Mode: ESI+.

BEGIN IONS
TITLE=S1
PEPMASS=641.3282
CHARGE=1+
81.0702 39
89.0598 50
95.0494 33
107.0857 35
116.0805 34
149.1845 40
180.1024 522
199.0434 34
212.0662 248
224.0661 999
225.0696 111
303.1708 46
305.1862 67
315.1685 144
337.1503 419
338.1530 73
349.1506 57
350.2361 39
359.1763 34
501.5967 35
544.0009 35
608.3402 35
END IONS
No confident match or formula. Observed at 272 s.

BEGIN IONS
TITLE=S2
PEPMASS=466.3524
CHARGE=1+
81.0701 247 C6H9+
95.0857 155 C7H11+
107.0857 172 C8H11+
109.1014 181 C8H13+
119.0862 155 C9H11+
121.1018 144 C9H13+
135.1174 141 C10H15+
145.1015 272 C11H13+
147.1170 191 C11H15+
159.1171 207 C12H15+
161.1331 148 C12H17+
235.1696 200 C15H23O2+
269.1901 175
287.2014 154
395.2947 666 C27H39O2+ (loss of H9NO3)
396.2993 167
403.2963 143
413.3054 999 C27H41O3+ (loss of 2 H2O + NH3)
414.3083 203
415.3214 203
431.3162 441 C27H43O4+ (loss of H2O + NH3)
432.3203 141
END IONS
Composition C27H48NO5+; not identified further. (p = 1.00). Observed at 273 s.

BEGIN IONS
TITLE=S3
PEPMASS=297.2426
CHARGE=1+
55.0548 184 C4H7+
57.0704 215 C4H9+
67.0547 474 C5H7+
69.0703 431 C5H9+
79.0545 184 C6H7+
81.0701 999 C6H9+
83.0858 383 C6H11+
93.0701 217 C7H9+
95.0857 946 C7H11+
97.1014 255 C7H13+
107.0858 228 C8H11+
109.1015 739 C8H13+
111.1170 163 C8H15+
121.1016 447 C9H13+
123.1173 293 C9H15+
133.1017 205 C10H13+
135.1172 275 C10H15+
147.1173 207 C11H15+
149.1329 188 C11H17+
261.2214 273 C18H29O+ (loss of 2 H2O)
279.2324 537 C18H31O2+ (loss of H2O)
280.2355 165
END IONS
Composition C18H33O3+; not identified further. (p = 1.00). Observed at 276 s.

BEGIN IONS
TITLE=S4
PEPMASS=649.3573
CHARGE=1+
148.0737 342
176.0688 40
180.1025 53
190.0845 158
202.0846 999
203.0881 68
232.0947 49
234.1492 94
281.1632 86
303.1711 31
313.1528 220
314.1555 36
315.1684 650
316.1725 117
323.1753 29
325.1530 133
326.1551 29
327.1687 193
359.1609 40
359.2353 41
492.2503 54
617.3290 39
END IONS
No annotation. Observed at 278 s.

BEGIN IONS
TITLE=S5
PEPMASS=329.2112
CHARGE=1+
67.0546 175 C5H7+
81.0701 254 C6H9+
83.0857 140 C6H11+
93.0700 222 C7H9+
95.0856 275 C7H11+
107.0857 295 C8H11+
109.1015 226 C8H13+
119.0859 134 C9H11+
121.1014 223 C9H13+
125.0965 222 C8H13O+
135.1172 125 C10H15+
189.1128 190
193.1231 250 C12H17O2+
217.1227 175 C14H17O2+
231.1382 134 C15H19O2+ (loss of C6H10O)
245.1539 999 C16H21O2+ (loss of C5H8O)
246.1569 195
269.1539 248 C18H21O2+ (loss of C3H8O)
277.2162 259
311.2012 561 C21H27O2+ (loss of H2O)
312.2045 156
329.2115 692 precursor
END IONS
Composition C21H29O3+; not identified further. (p = 1.00). Observed at 282 s.

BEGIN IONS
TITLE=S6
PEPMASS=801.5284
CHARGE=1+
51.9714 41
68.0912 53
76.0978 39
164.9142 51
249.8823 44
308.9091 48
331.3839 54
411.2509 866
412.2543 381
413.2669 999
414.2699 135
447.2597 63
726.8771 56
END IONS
No annotation. Observed at 285 s.

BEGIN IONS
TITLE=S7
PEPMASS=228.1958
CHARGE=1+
55.0548 338 C4H7+
67.0546 206 C5H7+
69.0703 170 C5H9+
81.0702 377 C6H9+
83.0858 464 C6H11+
95.0857 721 C7H11+
97.0650 89 C6H9O+
97.1015 197 C7H13+
100.1122 999 C6H14N+
101.1156 119
107.0858 112 C8H11+
109.1016 417 C8H13+
111.0809 90 C7H11O+
119.0860 130 C9H11+
121.1016 101 C9H13+
133.1016 192 C10H13+ (loss of C3H13NO2)
137.0967 92
147.1174 182 C11H15+ (loss of C2H11NO2)
151.1486 133 C11H19+ (loss of C2H7NO2)
175.1485 392 C13H19+ (loss of 2 H2O + NH3)
193.1597 137 C13H21O+ (loss of H2O + NH3)
209.1653 259
END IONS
Composition C13H26NO2+; not identified further. (p = 1.00). Observed at 286 s.

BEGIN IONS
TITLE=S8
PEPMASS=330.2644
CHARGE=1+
67.0547 617 C5H7+
69.0702 399 C5H9+
71.0859 278 C5H11+
79.0545 307 C6H7+
81.0701 999 C6H9+
83.0857 312 C6H11+
93.0700 552 C7H9+
95.0857 724 C7H11+
97.1014 325 C7H13+
107.0857 431 C8H11+
109.1014 617 C8H13+
121.1015 429 C9H13+
123.1171 321 C9H15+
125.0964 320 C8H13O+
135.1173 305 C10H15+
139.1122 389 C9H15O+
155.1069 290 C9H15O2+
161.1326 280 C12H17+
173.1175 277 C9H17O3+
277.2167 682 C18H29O2+ (loss of 2 H2O + NH3)
279.2320 800
295.2266 349 C18H31O3+ (loss of H2O + NH3)
END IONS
Composition C18H36NO4+; not identified further. (p = 1.00). Observed at 289 s.

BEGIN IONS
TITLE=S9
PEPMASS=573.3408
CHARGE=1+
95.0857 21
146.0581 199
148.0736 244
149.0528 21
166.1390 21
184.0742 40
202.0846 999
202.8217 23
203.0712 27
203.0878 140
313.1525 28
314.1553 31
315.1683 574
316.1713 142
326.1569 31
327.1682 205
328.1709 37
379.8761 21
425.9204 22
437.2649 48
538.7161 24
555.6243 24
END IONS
No confident match or formula. Observed at 292 s.

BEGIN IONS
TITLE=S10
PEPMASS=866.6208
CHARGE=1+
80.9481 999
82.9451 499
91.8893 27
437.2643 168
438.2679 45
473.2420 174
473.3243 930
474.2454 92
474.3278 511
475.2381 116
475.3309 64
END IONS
Unassigned. Observed at 298 s.

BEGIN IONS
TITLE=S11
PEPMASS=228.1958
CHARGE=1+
55.0548 125 C4H7+
67.0546 178 C5H7+
69.0703 196 C5H9+
81.0701 276 C6H9+
83.0857 374 C6H11+
90.9767 100
93.0700 109 C7H9+
95.0856 760 C7H11+
97.0649 97 C6H9O+
97.1013 222 C7H13+
100.1122 999 C6H14N+
101.1157 99
109.1014 555 C8H13+
111.0806 116 C7H11O+
119.0857 136 C9H11+
133.1014 197 C10H13+ (loss of C3H13NO2)
151.1485 126 C11H19+ (loss of C2H7NO2)
163.9650 118
175.1486 451 C13H19+ (loss of 2 H2O + NH3)
193.1594 245 C13H21O+ (loss of H2O + NH3)
209.1652 269
228.1959 96 precursor
END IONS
Composition C13H26NO2+; not identified further. (p = 1.00). Observed at 307 s.

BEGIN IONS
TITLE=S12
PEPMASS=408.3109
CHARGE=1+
81.0702 64 C6H9+
91.8902 78
95.0857 86 C7H11+
107.0858 69 C8H11+
109.1013 99 C8H13+
121.1016 73 C9H13+
133.1017 78 C10H13+
145.1018 79 C11H13+
147.1175 79 C11H15+
149.0965 999 C10H13O+
150.0999 155
161.1327 90 C12H17+
167.1071 61 C10H15O2+
189.1279 117 C13H17O+
203.1436 81 C14H19O+
319.2420 63 C24H31+ (loss of H11NO4)
337.2528 174 C24H33O+ (loss of H9NO3)
355.2634 501 C24H35O2+ (loss of 2 H2O + NH3)
356.2670 155
357.2794 363
373.2743 323 C24H37O3+ (loss of H2O + NH3)
374.2773 124
END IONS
C24H42NO4+; most likely C24H38O4 as [M+NH4]+. No structure assigned. Likely class: Steroids and steroid derivatives. (p = 0.92). Observed at 309 s.
Candidates for C24H38O4 [M+NH4]+, with the chance of each: 3a,7k-chenodeoxy-cholic-acid, CC(CCC(=O)O)C1CCC2C3C(=O)CC4CC(O)CCC4(C)C3CCC12C, p=23%; CC(CCC(=O)O)C1CCC2C3CC(=O)C4CC(O)CCC4(C)C3CCC12C, p=10%; Apocholic acid, CC(CCC(=O)O)C1CCC2=C3CCC4CC(O)CCC4(C)C3CC(O)C21C, p=9%; not listed, p=58%

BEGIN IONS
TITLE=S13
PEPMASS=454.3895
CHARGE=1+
81.0701 99 C6H9+
95.0856 124 C7H11+
107.0859 57 C8H11+
109.1015 98 C8H13+
119.0860 75 C9H11+
133.1019 63 C10H13+
135.1172 68 C10H15+
145.1015 95 C11H13+
147.1176 57 C11H15+
159.1171 99 C12H15+
161.1330 58 C12H17+
165.0916 73 C10H13O2+
199.1492 57 C15H19+
213.1642 67 C16H21+
227.1798 82 C17H23+
253.1957 109
255.2114 64
365.3210 93 C27H41+ (loss of H11NO4)
383.3314 999 C27H43O+ (loss of H9NO3)
384.3345 284
401.3418 407 C27H45O2+ (loss of 2 H2O + NH3)
402.3463 95
END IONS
[M+NH4]+ of C27H48O4: 5beta-cholestane-3alpha,7alpha,12alpha,26-tetrol, CC(CO)CCCC(C)C1CCC2C3C(O)CC4CC(O)CCC4(C)C3CC(O)C12C, or an isomer much like it. Likely class: Steroids and steroid derivatives. (p = 0.92). Observed at 311 s.
Candidates for C27H48O4 [M+NH4]+, with the chance of each: 5beta-cholestane-3alpha,7alpha,12alpha,26-tetrol, CC(CO)CCCC(C)C1CCC2C3C(O)CC4CC(O)CCC4(C)C3CC(O)C12C, p=42%; 5beta-Cholestane-3alpha,7alpha,12alpha,23-tetrol, CC(C)CC(O)CC(C)C1CCC2C3C(O)CC4CC(O)CCC4(C)C3CC(O)C12C, p=5%; Cholestane-3,7,12,25-tetrol, CC(CCCC(C)(C)O)C1CCC2C3C(O)CC4CC(O)CCC4(C)C3CC(O)C12C, p=4%; 5alpha-Cholestane-3alpha,7alpha,16alpha,26-tetrol, CC(CO)CCCC(C)C1C(O)CC2C3C(O)CC4CC(O)CCC4(C)C3CCC21C, p=4%; 5beta-cholestane-3alpha,7alpha,12alpha,24-tetrol, CC(C)C(O)CCC(C)C1CCC2C3C(O)CC4CC(O)CCC4(C)C3CC(O)C12C, p=3%; not listed, p=42%

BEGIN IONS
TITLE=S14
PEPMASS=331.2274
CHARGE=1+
81.0701 292 C6H9+
93.0700 247 C7H9+
95.0857 250 C7H11+
107.0858 270 C8H11+
109.1014 215 C8H13+
119.0859 403 C9H11+
121.1015 146 C9H13+
123.1170 151 C9H15+
133.1016 188 C10H13+
135.0443 147 C8H7O2+
135.1172 351 C10H15+
149.0599 183 C9H9O2+
191.1074 281 C12H15O2+
201.0917 288 C13H13O2+
245.1539 217 C16H21O2+ (loss of C5H10O)
257.1543 419 C17H21O2+ (loss of C4H10O)
271.1694 301 C18H23O2+ (loss of C3H8O)
285.1852 193 C19H25O2+ (loss of C2H6O)
288.1519 207
313.2162 999 C21H29O2+ (loss of H2O)
314.2199 285
331.2266 333 precursor
END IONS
Composition C21H31O3+; not identified further. (p = 1.00). Observed at 316 s.

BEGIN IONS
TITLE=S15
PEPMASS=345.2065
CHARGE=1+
69.0703 104 C5H9+
80.9480 144
81.0700 175 C6H9+
89.0598 189
90.9768 144
95.0857 256 C7H11+
107.0858 123 C8H11+
109.1015 250 C8H13+
135.1171 114 C10H15+
165.0914 107 C10H13O2+
205.1230 261 C13H17O2+
222.1127 206
223.0962 132 C12H15O4+
245.1539 149 C16H21O2+
257.1544 119 C17H21O2+ (loss of C4H8O2)
271.1335 240 C17H19O3+ (loss of C4H10O)
289.1440 162 C17H21O4+ (loss of C4H8)
299.2008 999 C20H27O2+ (loss of CH2O2)
300.2047 196
327.1962 228 C21H27O3+ (loss of H2O)
329.2114 143
345.2062 593 precursor
END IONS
C21H29O4+; most likely C21H28O4 as [M+H]+. No structure assigned. (p = 0.91). Observed at 317 s.
Candidates for C21H28O4 [M+H]+, with the chance of each: Triptobenzene H, COc1c(C(C)C)cc(O)c2c1CCC1C(C)=C(C(=O)O)CCC21C, p=15%; CCCCCc1cc(O)c2c(c1)OC(C)(C)C1CC=C(C(=O)O)CC21, p=5%; CCCCc1cc2c(c(O)c1C(=O)O)C1C=C(C)CCC1C(C)(C)O2, p=4%; C=C(C)C1CCC(C)(C)C2Oc3c(C(=O)O)c(CCC)cc(O)c3C12, p=4%; not listed, p=72%

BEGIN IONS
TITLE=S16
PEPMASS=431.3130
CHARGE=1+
60.0450 124 C2H6NO+
69.0704 128 C5H9+
90.9768 288
106.0501 523 C3H8NO3+
109.1016 111 C8H13+
116.0347 128 C4H6NO3+
119.0859 193 C9H11+
145.0611 999 C5H9N2O3+
149.0964 163 C10H13O+
150.1000 147
158.9644 222
165.0916 150 C10H13O2+
189.1284 136 C13H17O+
190.1310 159
226.9522 140
255.2108 289 C19H27+
273.2215 457 C19H29O+
280.2642 175 C18H34NO+
298.2740 187 C18H36NO2+
326.2690 341 C19H36NO3+
413.3019 282 C22H41N2O5+ (loss of H2O)
431.3170 99 precursor
END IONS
C22H43N2O6+; most likely C22H42N2O6 as [M+H]+. No structure assigned. Likely class: Carboxylic acids and derivatives. (p = 0.94). Observed at 321 s.
Candidates for C22H42N2O6 [M+H]+, with the chance of each: N-3-hydroxy-13-methyl-hexadecanoyl glycyl-serine, CC(C)CCCCCCCCCCCC(O)CC(=O)NCC(=O)NC(CO)C(=O)O, p=30%; CCCCCCCCCCCCCCC(O)CC(=O)NCC(=O)NC(CO)C(=O)O (in silico), p=3%; CCCC(C)CCCCCCCCCC(O)CC(=O)NCC(=O)NC(CO)C(=O)O, p=3%; not listed, p=64%

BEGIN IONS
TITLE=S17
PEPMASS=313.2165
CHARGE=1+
67.0548 62 C5H7+
69.0703 72 C5H9+
79.0546 55 C6H7+
81.0703 178 C6H9+
83.0858 106 C6H11+
90.9769 54
93.0701 72 C7H9+
95.0859 151 C7H11+
98.9846 191
109.1017 214 C8H13+
121.1018 146 C9H13+
135.1175 109 C10H15+
191.1071 79 C12H15O2+
193.1233 92 C12H17O2+
201.0922 56 C13H13O2+
205.1235 69 C13H17O2+
245.1539 999 C16H21O2+ (loss of C5H8)
246.1577 135
257.1548 138 C17H21O2+ (loss of C4H8)
271.1693 221 C18H23O2+ (loss of C3H6)
279.2324 112
313.2164 406 precursor
END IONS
Composition C21H29O2+; not identified further. (p = 1.00). Observed at 322 s.
Candidates, with the chance of each: 11-Hydroxy-THC, CCCCCc1cc(O)c2c(c1)OC(C)(C)C1CCC(CO)=CC21 as [M+H-H2O]+, p=34%; 8-Hydroxy-delta-9-THC, CCCCCc1cc(O)c2c(c1)OC(C)(C)C1CC(O)C(C)=CC21 as [M+H-H2O]+, p=11%; 7-Hydroxycannabidiol, C=C(C)C1CCC(CO)=CC1c1c(O)cc(CCCCC)cc1O as [M+H-H2O]+, p=10%; C=C(C)C1CCC(C)=C2Oc3cc(CCCCC)cc(O)c3C21 as [M+H]+, p=6%; C=C1CCC2C(c3c(O)cc(CCCCC)cc3OC2(C)C)C1O as [M+H-H2O]+, p=4%; not listed, p=35%

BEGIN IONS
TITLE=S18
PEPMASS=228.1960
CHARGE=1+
55.0549 130 C4H7+
67.0546 254 C5H7+
69.0703 252 C5H9+
81.0701 483 C6H9+
83.0858 407 C6H11+
95.0857 880 C7H11+
97.1014 263 C7H13+
100.1122 999 C6H14N+
107.0859 154 C8H11+
109.0652 127 C7H9O+
109.1014 643 C8H13+
119.0858 216 C9H11+
123.0812 130 C8H11O+
123.1174 140 C9H15+
133.1018 161 C10H13+ (loss of C3H13NO2)
147.1176 128 C11H15+ (loss of C2H11NO2)
149.1329 123 C11H17+ (loss of C2H9NO2)
163.9654 136
175.1485 517 C13H19+ (loss of 2 H2O + NH3)
193.1596 247 C13H21O+ (loss of H2O + NH3)
209.1650 249
228.1965 135 precursor
END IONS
Composition C13H26NO2+; not identified further. (p = 1.00). Observed at 331 s.

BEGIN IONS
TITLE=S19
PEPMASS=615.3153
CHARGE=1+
148.0737 300 C7H11NNaO+
184.0740 21
202.0845 999 C10H13NNaO2+
203.0878 114
279.1466 21
311.1371 105 C16H20N2NaO3+
315.1682 906 C16H24N2NaO3+
316.1718 155
323.1367 21
327.1682 294
328.1717 57
343.2231 24
END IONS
C33H44N4NaO6+; most likely C33H44N4O6 as [M+Na]+. No structure assigned. Likely class: Tetrapyrroles and derivatives. (p = 0.97). Observed at 338 s.
Candidates for C33H44N4O6 [M+Na]+, with the chance of each: C=CC1=C(C)C(Cc2[nH]c(CC3=C(CCC(=O)O)C(C)C(=CC4NC(=O)C(C)C4CC)N3)c(CCC(=O)O)c2C)NC1=O, p=14%; not listed, p=86%

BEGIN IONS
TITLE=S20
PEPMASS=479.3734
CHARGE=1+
69.0702 66 C5H9+
71.0858 44 C5H11+
81.0701 91 C6H9+
83.0858 43 C6H11+
89.0598 56
95.0857 124 C7H11+
97.1014 32
107.0857 37
109.1014 110 C8H13+
123.1171 54 C9H15+
135.1173 41 C10H15+
137.1331 48 C10H17+
149.0967 34
151.0757 52 C9H11O2+
165.0913 999 C10H13O2+
166.0946 125
177.0914 41 C11H13O2+
191.1068 49 C12H15O2+
205.1229 111 C13H17O2+
217.1230 39
343.2226 215
344.2263 51
END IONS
C29H51O5+; most likely C29H50O5 as [M+H]+. No structure assigned. Likely class: Prenol lipids. (p = 0.96). Observed at 340 s.
Candidates for C29H50O5 [M+H]+, with the chance of each: Cc1c(C)c2c(c(C)c1O)CCC(C)(CCCC(C)CCCC(C)(O)CCC(O)C(C)(C)O)O2, p=28%; Cc1c(C)c2c(c(C)c1O)CCC(C)(CCCC(CO)CCCC(CO)CCCC(C)CO)O2, p=8%; CCC(O)C(O)CCC(C)(O)CCCC(C)CCCC1(C)CCc2c(C)c(O)c(C)c(C)c2O1, p=7%; not listed, p=57%

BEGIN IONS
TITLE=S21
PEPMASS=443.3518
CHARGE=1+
69.0702 90 C5H9+
81.0701 85 C6H9+
85.0649 40 C5H9O+
90.9768 99
91.8884 79
93.0699 48 C7H9+
95.0857 119 C7H11+
97.0649 44 C6H9O+
109.1015 130 C8H13+
111.1171 43 C8H15+
123.1169 84 C9H15+
149.0962 77 C10H13O+
151.0758 99 C9H11O2+
165.0913 999 C10H13O2+
166.0948 128
191.1071 66 C12H15O2+
299.8940 45
401.2319 45
END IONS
Composition C29H47O3+; not identified further. Likely class: Prenol lipids. (p = 1.00). Observed at 341 s.
Candidates, with the chance of each: 13'-carboxy-alpha-tocopherol, Cc1c(C)c2c(c(C)c1O)CCC(C)(CCCC(C)CCCC(C)CCCC(C)C(=O)O)O2 as [M+H-H2O]+, p=17%; CC(C)=CCCC(C)=CCCC(C)=CCCC(C)(O)CCc1c(C)c(O)c(C)c(C)c1O as [M+H]+, p=6%; CC(C=O)=CCCC(C)CCCC(C)CCCC1(C)CCc2c(C)c(O)c(C)c(C)c2O1 as [M+H]+ (in silico), p=4%; not listed, p=73%

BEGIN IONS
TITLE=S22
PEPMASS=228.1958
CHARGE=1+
55.0548 280 C4H7+
67.0547 296 C5H7+
69.0703 268 C5H9+
81.0701 530 C6H9+
83.0857 522 C6H11+
93.0701 148 C7H9+
95.0857 999 C7H11+
97.1013 241 C7H13+
100.1123 719 C6H14N+
107.0858 172 C8H11+
109.1015 641 C8H13+
111.0809 172 C7H11O+
119.0859 118 C9H11+
123.0807 142 C8H11O+
123.1173 143 C9H15+
133.1015 233 C10H13+ (loss of C3H13NO2)
147.1173 207 C11H15+ (loss of C2H11NO2)
151.1486 130 C11H19+ (loss of C2H7NO2)
175.1485 584 C13H19+ (loss of 2 H2O + NH3)
193.1592 293 C13H21O+ (loss of H2O + NH3)
209.1651 220
228.1965 129 precursor
END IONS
Composition C13H26NO2+; not identified further. (p = 1.00). Observed at 344 s.

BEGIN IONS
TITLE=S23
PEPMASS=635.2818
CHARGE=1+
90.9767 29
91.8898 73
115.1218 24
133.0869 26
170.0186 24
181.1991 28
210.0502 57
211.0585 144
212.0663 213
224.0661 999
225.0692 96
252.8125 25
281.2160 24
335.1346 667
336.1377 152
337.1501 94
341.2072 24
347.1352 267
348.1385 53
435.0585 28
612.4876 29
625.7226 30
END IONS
Unknown. Observed at 350 s.

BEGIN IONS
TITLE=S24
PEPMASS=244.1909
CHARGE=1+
67.0547 65 C5H7+
69.0704 102 C5H9+
81.0702 156 C6H9+
83.0857 87 C6H11+
86.0966 133 C5H12N+
93.0701 113 C7H9+
95.0857 115 C7H11+
97.0651 66 C6H9O+
97.1015 73 C7H13+
107.0857 140 C8H11+
107.9670 72
109.0653 69 C7H9O+
111.0808 72 C7H11O+
121.1016 137 C9H13+
163.1485 244 C12H19+ (loss of CH7NO3)
169.0861 102
173.1331 82 C13H17+ (loss of H9NO3)
180.1750 385 C12H22N+ (loss of CH2O2 + H2O)
198.1860 84 C12H24NO+ (loss of CH2O2)
208.1702 127 C13H22NO+ (loss of 2 H2O)
226.1805 999 C13H24NO2+ (loss of H2O)
227.1838 175
END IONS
C13H26NO3+; most likely C13H25NO3 as [M+H]+. No structure assigned. (p = 0.95). Observed at 353 s.
Candidates for C13H25NO3 [M+H]+, with the chance of each: 13-amino-13-oxotridecanoic acid, NC(=O)CCCCCCCCCCCC(=O)O (in silico), p=21%; not listed, p=79%

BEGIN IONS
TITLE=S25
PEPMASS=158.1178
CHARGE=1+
55.9350 54
56.0501 193 C3H6N+
57.0704 76 C4H9+
64.9778 81
69.0703 161 C5H9+ (loss of C3H7NO2)
70.0656 251 C4H8N+ (loss of C4H8O2)
72.0811 695 C4H10N+ (loss of C4H6O2)
86.0966 409 C5H12N+ (loss of C3H4O2)
95.0856 131 C7H11+ (loss of CH5NO2)
98.0966 383 C6H12N+ (loss of C2H4O2)
100.0758 64 C5H10NO+ (loss of C3H6O)
102.0551 332 C4H8NO2+ (loss of C4H8)
102.0915 318 C5H12NO+ (loss of C3H4O)
112.0760 70 C6H10NO+ (loss of C2H6O)
112.1123 999 C7H14N+ (loss of CH2O2)
114.0915 237 C6H12NO+ (loss of C2H4O)
115.1233 96
116.0709 78 C5H10NO2+ (loss of C3H6)
130.1233 58 C7H16NO+ (loss of CO)
141.1393 90
142.1232 53
158.1180 295 precursor
END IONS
C8H16NO2+; most likely C8H15NO2 as [M+H]+. No structure assigned. (p = 0.86). Observed at 354 s.
Candidates for C8H15NO2 [M+H]+, with the chance of each: 2-(ethenylamino)-4-methylpentanoic acid, C=CNC(CC(C)C)C(=O)O, p=10%; 2-methyl-4-(2-methylpropyl)-1,3-oxazolidin-5-one, CC(C)CC1NC(C)OC1=O, p=10%; not listed, p=80%

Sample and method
Source: Homo sapiens
MS platform: Q Exactive
Preparation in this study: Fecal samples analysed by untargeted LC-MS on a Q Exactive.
Material: feces
Clinical group: inflammatory bowel disease
Title: IBD Stool Samples Metabolomics
MassIVE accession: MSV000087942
